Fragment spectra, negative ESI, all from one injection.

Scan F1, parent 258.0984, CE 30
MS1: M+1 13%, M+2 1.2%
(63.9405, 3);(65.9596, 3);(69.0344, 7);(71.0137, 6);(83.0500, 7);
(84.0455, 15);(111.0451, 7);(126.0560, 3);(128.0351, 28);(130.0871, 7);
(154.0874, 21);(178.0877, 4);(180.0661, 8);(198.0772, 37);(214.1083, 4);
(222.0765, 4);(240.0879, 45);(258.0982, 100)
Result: The ion is C11H16NO6-. Confidence 0.99. Observed at 113 s.
Fragment ions: 69.0344 C4H5O-; 71.0137 C3H3O2-; 83.0500 C5H7O-; 84.0455 C4H6NO-; 111.0451 C6H7O2-; 126.0560 C6H8NO2-; 128.0351 C5H6NO3-; 130.0871 C6H12NO2-; 154.0874 C8H12NO2-; 178.0877 C10H12NO2- (CH4O4 lost); 180.0661 C9H10NO3- (C2H6O3 lost); 198.0772 C9H12NO4- (C2H4O2 lost); 214.1083 C10H16NO4- (CO2 lost); 222.0765 C11H12NO4- (2 H2O lost); 240.0879 C11H14NO5- (H2O lost); 258.0982 C11H16NO6- precursor

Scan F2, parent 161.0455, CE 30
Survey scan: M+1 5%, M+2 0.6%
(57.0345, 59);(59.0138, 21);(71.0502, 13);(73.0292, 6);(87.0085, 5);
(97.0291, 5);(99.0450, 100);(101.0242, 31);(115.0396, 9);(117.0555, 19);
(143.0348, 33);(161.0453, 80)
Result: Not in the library, but it fragments like 2-Hydroxyglutaric acid (O=C(O)CCC(O)C(=O)O) offset by +14.0157 = +CH2. Likely C6H10O5, observed as [M-H]-. Probably one more CH2 (methylated form or homolog); the site is not known. The formula is firmer than the structure. Observed at 95 s.
Fragment ions: 57.0345 C3H5O-; 71.0502 C4H7O- (C2H2O4 lost); 73.0292 C3H5O2- (C3H4O3 lost); 97.0291 C5H5O2- (CH2O2 + H2O lost); 99.0450 C5H7O2- (CH2O3 lost); 101.0242 C4H5O3- (C2H4O2 lost); 115.0396 C5H7O3- (CH2O2 lost); 117.0555 C5H9O3- (CO2 lost); 143.0348 C6H7O4- (H2O lost); 161.0453 C6H9O5- precursor

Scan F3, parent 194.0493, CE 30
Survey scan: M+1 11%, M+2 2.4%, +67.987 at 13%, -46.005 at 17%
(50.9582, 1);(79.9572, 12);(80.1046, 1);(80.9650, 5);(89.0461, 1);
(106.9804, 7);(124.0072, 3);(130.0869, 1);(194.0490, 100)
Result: The ion is C6H12NO4S-. Confidence 1.00. Observed at 99 s.
Fragment ions: 80.9650 HO3S-; 106.9804 C2H3O3S- (C4H9NO lost); 124.0072 C2H6NO3S- (C4H6O lost); 130.0869 C6H12NO2- (O2S lost); 194.0490 C6H12NO4S- precursor

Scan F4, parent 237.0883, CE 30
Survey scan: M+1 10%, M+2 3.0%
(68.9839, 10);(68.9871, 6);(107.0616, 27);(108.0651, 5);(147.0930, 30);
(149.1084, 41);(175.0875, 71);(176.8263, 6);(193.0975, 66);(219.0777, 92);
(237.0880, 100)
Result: Ion C11H13N2O4-, likely [M-H]- of C11H14N2O4; structure open. Confidence 0.99. Observed at 110 s.
Fragment ions: 107.0616 C6H7N2-; 147.0930 C9H11N2- (C2H2O4 lost); 149.1084 C9H13N2- (C2O4 lost); 175.0875 C10H11N2O- (CH2O3 lost); 193.0975 C10H13N2O2- (CO2 lost); 219.0777 C11H11N2O3- (H2O lost); 237.0880 C11H13N2O4- precursor
Possible structures for C11H14N2O4 [M-H]- (probability): 32% 2-(4-aminoanilino)pentanedioic acid, Nc1ccc(NC(CCC(=O)O)C(=O)O)cc1; 7% O=C(O)CC(CC(=O)O)c1n[nH]c2c1CCC2; 6% 3-[5-(2-carboxyethyl)-6-methylpyrazin-2-yl]propanoic acid, Cc1nc(CCC(=O)O)cnc1CCC(=O)O; 5% 2-[(6-amino-3-pyridinyl)methyl]-3-methylbutanedioic acid, CC(C(=O)O)C(Cc1ccc(N)nc1)C(=O)O; 50% something else

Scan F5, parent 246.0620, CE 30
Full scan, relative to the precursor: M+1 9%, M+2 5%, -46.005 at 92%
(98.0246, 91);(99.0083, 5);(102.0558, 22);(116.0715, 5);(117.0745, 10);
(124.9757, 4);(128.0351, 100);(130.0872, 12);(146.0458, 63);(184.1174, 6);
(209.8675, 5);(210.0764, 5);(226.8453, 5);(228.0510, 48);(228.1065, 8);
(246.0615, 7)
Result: The ion is C9H12NO7-. Likely class: Carboxylic acids and derivatives. Confidence 1.00. Observed at 90 s.
Fragment ions: 98.0246 C4H4NO2-; 99.0083 C4H3O3-; 102.0558 C4H8NO2-; 116.0715 C5H10NO2-; 128.0351 C5H6NO3-; 130.0872 C6H12NO2-; 146.0458 C5H8NO4-; 228.0510 C9H10NO6- (H2O lost); 246.0615 C9H12NO7- precursor

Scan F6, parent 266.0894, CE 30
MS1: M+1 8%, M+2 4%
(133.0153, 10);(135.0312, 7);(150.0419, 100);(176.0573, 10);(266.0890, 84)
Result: Level 2: 2'-Deoxyguanosine | C10H13N5O4 | [M-H]- | N=c1nc(O)c2ncn(C3CC(O)C(CO)O3)c2[nH]1. Observed at 97 s.
Fragment ions: 150.0419 C5H4N5O- from *n1cnc2c(O)nc(=N)[nH]c21; 176.0573 C7H6N5O- (C3H6O3 lost); 266.0890 C10H12N5O4- precursor

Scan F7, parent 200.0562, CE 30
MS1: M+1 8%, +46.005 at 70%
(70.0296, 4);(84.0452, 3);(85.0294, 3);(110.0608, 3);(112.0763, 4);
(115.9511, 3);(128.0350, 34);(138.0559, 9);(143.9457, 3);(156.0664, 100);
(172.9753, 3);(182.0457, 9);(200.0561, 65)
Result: The ion is C8H10NO5-. Likely class: Carboxylic acids and derivatives. Confidence 1.00. Observed at 91 s.
Fragment ions: 70.0296 C3H4NO-; 128.0350 C5H6NO3- (C3H4O2 lost); 138.0559 C7H8NO2- (CH2O3 lost); 156.0664 C7H10NO3- (CO2 lost); 182.0457 C8H8NO4- (H2O lost); 200.0561 C8H10NO5- precursor

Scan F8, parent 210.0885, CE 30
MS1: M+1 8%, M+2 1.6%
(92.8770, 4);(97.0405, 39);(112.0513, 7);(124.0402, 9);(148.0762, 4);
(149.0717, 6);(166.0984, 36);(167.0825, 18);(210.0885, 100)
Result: Ion C9H12N3O3-, likely [M-H]- of C9H13N3O3; structure open. Confidence 0.93. Observed at 103 s.
Fragment ions: 97.0405 C4H5N2O-; 112.0513 C4H6N3O- (C5H6O2 lost); 124.0402 C6H6NO2- (C3H6N2O lost); 149.0717 C8H9N2O- (CH3NO2 lost); 166.0984 C8H12N3O- (CO2 lost); 167.0825 C8H11N2O2- (HNCO lost); 210.0885 C9H12N3O3- precursor

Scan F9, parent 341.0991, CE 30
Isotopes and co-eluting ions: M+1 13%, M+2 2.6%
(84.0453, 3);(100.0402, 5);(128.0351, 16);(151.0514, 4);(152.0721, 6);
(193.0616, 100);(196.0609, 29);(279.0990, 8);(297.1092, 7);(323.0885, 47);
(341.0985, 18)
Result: Best ion formula, uncertain: C14H17N2O8-. Likely class: Carboxylic acids and derivatives. Confidence 0.88. Observed at 125 s.
Fragment ions: 100.0402 C4H6NO2-; 128.0351 C5H6NO3-; 151.0514 C7H7N2O2-; 152.0721 C8H10NO2-; 193.0616 C9H9N2O3-; 196.0609 C9H10NO4-; 279.0990 C13H15N2O5- (CH2O3 lost); 297.1092 C13H17N2O6- (CO2 lost); 323.0885 C14H15N2O7- (H2O lost); 341.0985 C14H17N2O8- precursor

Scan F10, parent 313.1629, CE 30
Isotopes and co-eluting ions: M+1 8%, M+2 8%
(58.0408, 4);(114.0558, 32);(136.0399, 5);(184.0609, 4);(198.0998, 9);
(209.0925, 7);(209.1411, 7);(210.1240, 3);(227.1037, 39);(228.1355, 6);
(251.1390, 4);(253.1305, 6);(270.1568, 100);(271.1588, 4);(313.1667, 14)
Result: Ion C12H21N6O4-, likely [M-H]- of C12H22N6O4; structure open. Likely class: Polypeptides. Confidence 0.98. Observed at 93 s.
Fragment ions: 114.0558 C5H8NO2-; 136.0399 C7H6NO2-; 184.0609 C8H10NO4-; 198.0998 C7H12N5O2-; 209.0925 C10H13N2O3-; 209.1411 C10H17N4O-; 227.1037 C10H15N2O4- (C2H6N4 lost); 228.1355 C10H18N3O3- (C2H3N3O lost); 253.1305 C11H17N4O3- (CH4N2O lost); 270.1568 C11H20N5O3- (HNCO lost)
Possible structures for C12H22N6O4 [M-H]- (probability): 10% N=C(N)NCCCC(NC(N)=O)C(=O)N1CCCC1C(=O)O (in silico); 90% something else

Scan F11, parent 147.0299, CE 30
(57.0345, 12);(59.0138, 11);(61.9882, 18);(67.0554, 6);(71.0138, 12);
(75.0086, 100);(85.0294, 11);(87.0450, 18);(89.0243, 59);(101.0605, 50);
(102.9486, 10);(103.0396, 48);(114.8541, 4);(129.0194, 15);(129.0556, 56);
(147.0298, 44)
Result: The ion is C5H7O5-. Confidence 1.00. Observed at 97 s.
Fragment ions: 57.0345 C3H5O- (C2H2O4 lost); 59.0138 C2H3O2- (C3H4O3 lost); 71.0138 C3H3O2- (C2H4O3 lost); 75.0086 C2H3O3- (C3H4O2 lost); 85.0294 C4H5O2- (CH2O3 lost); 89.0243 C3H5O3- (C2H2O2 lost); 103.0396 C4H7O3- (CO2 lost); 129.0194 C5H5O4- (H2O lost); 147.0298 C5H7O5- precursor

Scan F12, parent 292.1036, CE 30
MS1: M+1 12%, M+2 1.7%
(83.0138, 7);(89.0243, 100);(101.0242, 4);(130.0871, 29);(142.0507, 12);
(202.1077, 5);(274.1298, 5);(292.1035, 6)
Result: The ion is C11H18NO8-. Likely class: Organooxygen compounds. Confidence 1.00. Observed at 92 s.
Fragment ions: 83.0138 C4H3O2-; 89.0243 C3H5O3-; 130.0871 C6H12NO2-; 142.0507 C6H8NO3-; 202.1077 C9H16NO4- (C2H2O4 lost); 292.1035 C11H18NO8- precursor

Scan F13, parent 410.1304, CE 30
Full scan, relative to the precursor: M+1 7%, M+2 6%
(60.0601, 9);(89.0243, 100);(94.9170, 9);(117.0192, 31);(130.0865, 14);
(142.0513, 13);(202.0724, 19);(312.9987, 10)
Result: Best ion formula, uncertain: C15H24NO12-. Confidence 0.76. Observed at 88 s.
Fragment ions: 89.0243 C3H5O3-; 117.0192 C4H5O4-; 130.0865 C6H12NO2-; 142.0513 C6H8NO3-; 202.0724 C8H12NO5-

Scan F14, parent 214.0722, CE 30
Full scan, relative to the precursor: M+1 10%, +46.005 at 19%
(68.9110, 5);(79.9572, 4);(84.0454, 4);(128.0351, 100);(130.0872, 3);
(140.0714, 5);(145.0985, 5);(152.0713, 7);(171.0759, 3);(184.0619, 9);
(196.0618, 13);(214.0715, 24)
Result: Ion C9H12NO5-, likely [M-H]- of C9H13NO5; structure open. Likely class: Carboxylic acids and derivatives. Confidence 0.96. Observed at 90 s.
Fragment ions: 84.0454 C4H6NO-; 128.0351 C5H6NO3- (C4H6O2 lost); 140.0714 C7H10NO2- (C2H2O3 lost); 152.0713 C8H10NO2- (CH2O3 lost); 184.0619 C8H10NO4- (CH2O lost); 196.0618 C9H10NO4- (H2O lost); 214.0715 C9H12NO5- precursor

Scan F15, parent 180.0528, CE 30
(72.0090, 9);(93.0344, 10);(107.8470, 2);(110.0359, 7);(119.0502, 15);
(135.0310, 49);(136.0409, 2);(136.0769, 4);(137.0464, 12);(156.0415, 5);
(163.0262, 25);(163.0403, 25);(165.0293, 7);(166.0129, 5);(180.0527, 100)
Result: Ion C6H6N5O2-, likely [M-H]- of C6H7N5O2; structure open. Likely class: Imidazopyrimidines. Confidence 0.97. Observed at 96 s.
Fragment ions: 72.0090 C2H2NO2-; 110.0359 C4H4N3O- (C2H2N2O lost); 135.0310 C5H3N4O- (CH3NO lost); 137.0464 C5H5N4O- (HNCO lost); 180.0527 C6H6N5O2- precursor
Possible structures for C6H7N5O2 [M-H]- (probability): 22% 2-imino-7-methyl-3H-purine-6,8-diol, Cn1c(=O)[nH]c2[nH]c(N)nc(=O)c21; 19% 2-amino-9-methyl-1,7-dihydropurine-6,8-dione, Cn1c(=O)[nH]c2c(=O)[nH]c(N)nc21; 8% 2-amino-3-methyl-7,9-dihydropurine-6,8-dione, Cn1c(N)nc(=O)c2[nH]c(=O)[nH]c21; 8% Cn1c(=O)[nH]c2c(N)[nH]c(=O)nc21; 4% 2-amino-4a,5,7,8-tetrahydropteridine-4,6-dione, NC1=NC(=O)C2NC(=O)CNC2=N1; 39% something else

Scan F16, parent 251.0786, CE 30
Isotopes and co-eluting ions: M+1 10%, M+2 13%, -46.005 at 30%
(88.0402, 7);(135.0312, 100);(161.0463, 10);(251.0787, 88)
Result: The ion is C10H11N4O4-. Likely class: Purine nucleosides. Confidence 1.00. Observed at 95 s.
Fragment ions: 88.0402 C3H6NO2-; 135.0312 C5H3N4O-; 161.0463 C7H5N4O- (C3H6O3 lost); 251.0787 C10H11N4O4- precursor

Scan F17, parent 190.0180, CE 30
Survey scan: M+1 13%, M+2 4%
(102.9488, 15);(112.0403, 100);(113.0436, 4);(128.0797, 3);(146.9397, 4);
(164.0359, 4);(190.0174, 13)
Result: Ion C6H8NO4S-, likely [M-H]- of C6H9NO4S; structure open. Likely class: Carboxylic acids and derivatives. Confidence 0.98. Observed at 95 s.
Fragment ions: 112.0403 C5H6NO2- (CH2O2S lost); 190.0174 C6H8NO4S- precursor
Possible structures for C6H9NO4S [M-H]- (probability): 14% 2-methyl-1,3-thiazolidine-2,4-dicarboxylic acid, CC1(C(=O)O)NC(C(=O)O)CS1; 11% 2-(2-oxopropanoylamino)-3-sulfanylpropanoic acid, CC(=O)C(=O)NC(CS)C(=O)O (in silico); 75% something else

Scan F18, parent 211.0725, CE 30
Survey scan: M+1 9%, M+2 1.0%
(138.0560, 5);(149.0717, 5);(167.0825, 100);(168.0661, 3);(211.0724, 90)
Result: Ion C9H11N2O4-, likely [M-H]- of C9H12N2O4; structure open. Confidence 0.97. Observed at 122 s.
Fragment ions: 138.0560 C7H8NO2- (C2H3NO2 lost); 149.0717 C8H9N2O- (CH2O3 lost); 167.0825 C8H11N2O2- (CO2 lost); 211.0724 C9H11N2O4- precursor

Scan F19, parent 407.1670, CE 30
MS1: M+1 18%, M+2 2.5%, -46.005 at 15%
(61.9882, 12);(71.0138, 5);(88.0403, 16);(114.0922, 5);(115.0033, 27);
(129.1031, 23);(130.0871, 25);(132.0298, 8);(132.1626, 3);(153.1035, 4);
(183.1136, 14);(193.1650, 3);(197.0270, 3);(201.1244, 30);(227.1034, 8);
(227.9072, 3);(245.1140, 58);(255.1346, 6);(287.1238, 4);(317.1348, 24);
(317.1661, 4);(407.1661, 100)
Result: The ion is C16H27N2O10-. Confidence 1.00. Observed at 97 s.
Fragment ions: 71.0138 C3H3O2-; 88.0403 C3H6NO2-; 114.0922 C6H12NO-; 115.0033 C4H3O4-; 129.1031 C6H13N2O-; 130.0871 C6H12NO2-; 132.0298 C4H6NO4-; 153.1035 C8H13N2O-; 183.1136 C9H15N2O2-; 201.1244 C9H17N2O3-; 227.1034 C10H15N2O4-; 245.1140 C10H17N2O5-; 255.1346 C12H19N2O4-; 287.1238 C12H19N2O6-; 317.1348 C13H21N2O7- (C3H6O3 lost); 407.1661 C16H27N2O10- precursor

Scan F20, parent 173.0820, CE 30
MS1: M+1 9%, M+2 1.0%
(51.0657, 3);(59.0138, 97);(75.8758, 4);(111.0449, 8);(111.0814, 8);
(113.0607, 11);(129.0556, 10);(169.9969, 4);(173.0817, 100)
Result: The ion is C8H13O4-. Confidence 1.00. Observed at 127 s.
Fragment ions: 59.0138 C2H3O2-; 111.0449 C6H7O2- (C2H6O2 lost); 111.0814 C7H11O- (CH2O3 lost); 113.0607 C6H9O2- (C2H4O2 lost); 129.0556 C6H9O3- (C2H4O lost); 173.0817 C8H13O4- precursor

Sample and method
Mass spectrometer: Thermo Scientific Q Exactive Plus
